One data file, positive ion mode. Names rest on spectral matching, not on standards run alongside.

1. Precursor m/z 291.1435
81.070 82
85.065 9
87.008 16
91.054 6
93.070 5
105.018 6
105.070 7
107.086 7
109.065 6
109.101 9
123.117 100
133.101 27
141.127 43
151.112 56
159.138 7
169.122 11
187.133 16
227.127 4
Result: C13H23O7+; most likely C13H22O7 as [M+H]+. No structure assigned. RT = 2.9 min.
Assigned peaks: 81.070 C6H9+; 85.065 C5H9O+; 87.008 C3H3O3+; 91.054 C7H7+; 93.070 C7H9+; 105.018 C3H5O4+; 105.070 C8H9+; 107.086 C8H11+; 109.065 C7H9O+; 109.101 C8H13+; 123.117 C9H15+; 133.101 C10H13+; 141.127 C9H17O+; 151.112 C10H15O+; 159.138 C9H19O2+; 169.122 C10H17O2+; 187.133 C10H19O3+

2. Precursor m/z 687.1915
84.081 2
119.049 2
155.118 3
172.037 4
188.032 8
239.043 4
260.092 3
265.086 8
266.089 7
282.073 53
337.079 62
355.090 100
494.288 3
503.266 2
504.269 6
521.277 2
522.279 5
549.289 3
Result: Not annotated. RT = 3.0 min

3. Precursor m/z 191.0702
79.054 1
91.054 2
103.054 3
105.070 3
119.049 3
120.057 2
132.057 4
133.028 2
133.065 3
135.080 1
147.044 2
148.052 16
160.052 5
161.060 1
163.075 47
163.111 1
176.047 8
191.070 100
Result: Putatively 3,4-Dimethoxycinnamic acid (C11H12O4, [M+H-H2O]+): COc1ccc(C=CC(=O)O)cc1OC No standard was run, so an isomer is possible. Compound class: Phenylpropanoids and polyketides > Cinnamic acids and derivatives. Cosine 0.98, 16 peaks. RT = 3.0 min.
Assigned peaks: 79.054 C6H7+; 103.054 C8H7+ (C3H4O3 lost); 105.070 C8H9+ (C3H2O3 lost); 119.049 C8H7O+ (C3H4O2 lost); 133.028 C8H5O2+ (C3H6O lost); 133.065 C9H9O+ (C2H2O2 lost); 135.080 C9H11O+ (C2O2 lost); 147.044 C9H7O2+ coumaroyl acylium; 148.052 C9H8O2+•; 160.052 C10H8O2+•; 161.060 C10H9O2+ (CH2O lost); 163.075 C10H11O2+ (CO lost); 176.047 C10H8O3+•; 191.070 precursor

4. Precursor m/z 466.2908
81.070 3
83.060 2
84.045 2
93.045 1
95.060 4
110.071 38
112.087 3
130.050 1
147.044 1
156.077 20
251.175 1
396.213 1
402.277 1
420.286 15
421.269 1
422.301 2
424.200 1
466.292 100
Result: Tentative composition C24H40N3O6+. RT = 3.0 min.
Assigned peaks: 81.070 C6H9+; 83.060 C4H7N2+; 84.045 C4H6NO+; 95.060 C5H7N2+; 110.071 C5H8N3+; 112.087 C5H10N3+; 156.077 C6H10N3O2+; 420.286 C23H38N3O4+ (CH2O2 lost); 422.301 C23H40N3O4+ (CO2 lost); 466.292 precursor

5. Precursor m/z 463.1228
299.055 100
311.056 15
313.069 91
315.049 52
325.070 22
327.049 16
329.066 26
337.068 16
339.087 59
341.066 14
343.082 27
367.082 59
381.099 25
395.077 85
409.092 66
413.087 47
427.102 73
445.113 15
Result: Composition C22H23O11+; not identified further. RT = 3.0 min.
Assigned peaks: 299.055 C16H11O6+; 311.056 C17H11O6+; 313.069 C17H13O6+; 315.049 C16H11O7+; 325.070 C18H13O6+; 327.049 C17H11O7+; 329.066 C17H13O7+; 339.087 C19H15O6+; 341.066 C18H13O7+; 343.082 C18H15O7+; 367.082 C20H15O7+ (C2H8O4 lost); 381.099 C21H17O7+ (CH6O4 lost); 395.077 C21H15O8+ (CH8O3 lost); 409.092 C22H17O8+ (3 H2O lost); 413.087 C21H17O9+ (CH6O2 lost); 427.102 C22H19O9+ (2 H2O lost); 445.113 C22H21O10+ (H2O lost)

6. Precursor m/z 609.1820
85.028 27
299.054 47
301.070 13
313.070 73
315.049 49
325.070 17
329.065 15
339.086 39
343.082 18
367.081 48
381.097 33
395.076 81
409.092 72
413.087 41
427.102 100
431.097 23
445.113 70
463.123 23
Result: C28H33O15+; most likely C28H32O15 as [M+H]+. No structure assigned. RT = 3.0 min.
Assigned peaks: 85.028 C4H5O2+; 299.054 C16H11O6+; 301.070 C16H13O6+; 313.070 C17H13O6+; 315.049 C16H11O7+; 325.070 C18H13O6+; 329.065 C17H13O7+; 339.086 C19H15O6+; 343.082 C18H15O7+; 367.081 C20H15O7+; 381.097 C21H17O7+; 413.087 C21H17O9+; 427.102 C22H19O9+; 431.097 C21H19O10+; 445.113 C22H21O10+; 463.123 C22H23O11+

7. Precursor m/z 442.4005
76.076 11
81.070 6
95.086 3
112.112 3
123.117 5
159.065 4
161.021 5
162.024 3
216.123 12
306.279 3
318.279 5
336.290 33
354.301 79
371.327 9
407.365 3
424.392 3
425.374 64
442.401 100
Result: C25H52N3O3+; most likely C25H51N3O3 as [M+H]+. No structure assigned. RT = 3.0 min.
Assigned peaks: 76.076 C3H10NO+; 81.070 C6H9+; 95.086 C7H11+; 123.117 C9H15+; 354.301 C21H40NO3+ (C4H12N2 lost); 371.327 C21H43N2O3+ (C4H9N lost); 425.374 C25H49N2O3+ (NH3 lost); 442.401 precursor

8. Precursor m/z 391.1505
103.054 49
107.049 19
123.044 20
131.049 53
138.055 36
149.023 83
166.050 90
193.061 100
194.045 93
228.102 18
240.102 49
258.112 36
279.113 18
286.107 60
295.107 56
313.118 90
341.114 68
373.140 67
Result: C19H23N2O7+; most likely C19H22N2O7 as [M+H]+. No structure assigned. RT = 3.0 min.
Assigned peaks: 103.054 C8H7+; 107.049 C7H7O+; 123.044 C7H7O2+; 131.049 C9H7O+; 138.055 C7H8NO2+; 149.023 C8H5O3+; 166.050 C8H8NO3+; 193.061 C9H9N2O3+; 194.045 C9H8NO4+; 228.102 C14H14NO2+; 240.102 C15H14NO2+; 258.112 C15H16NO3+; 279.113 C17H15N2O2+; 286.107 C16H16NO4+; 295.107 C17H15N2O3+ (C2H8O4 lost); 313.118 C17H17N2O4+ (C2H6O3 lost); 341.114 C18H17N2O5+ (CH6O2 lost); 373.140 C19H21N2O6+ (H2O lost)

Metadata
Sample origin: Zea mays, Bacillus subtilis
MS platform: Q-Exactive
Study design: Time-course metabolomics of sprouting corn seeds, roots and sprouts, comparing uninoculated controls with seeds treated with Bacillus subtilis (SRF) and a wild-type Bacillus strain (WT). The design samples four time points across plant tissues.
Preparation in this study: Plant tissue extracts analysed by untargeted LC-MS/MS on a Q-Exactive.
Sample metadata: time: time point T4; material: sprout
Title: Corn Time Laps II
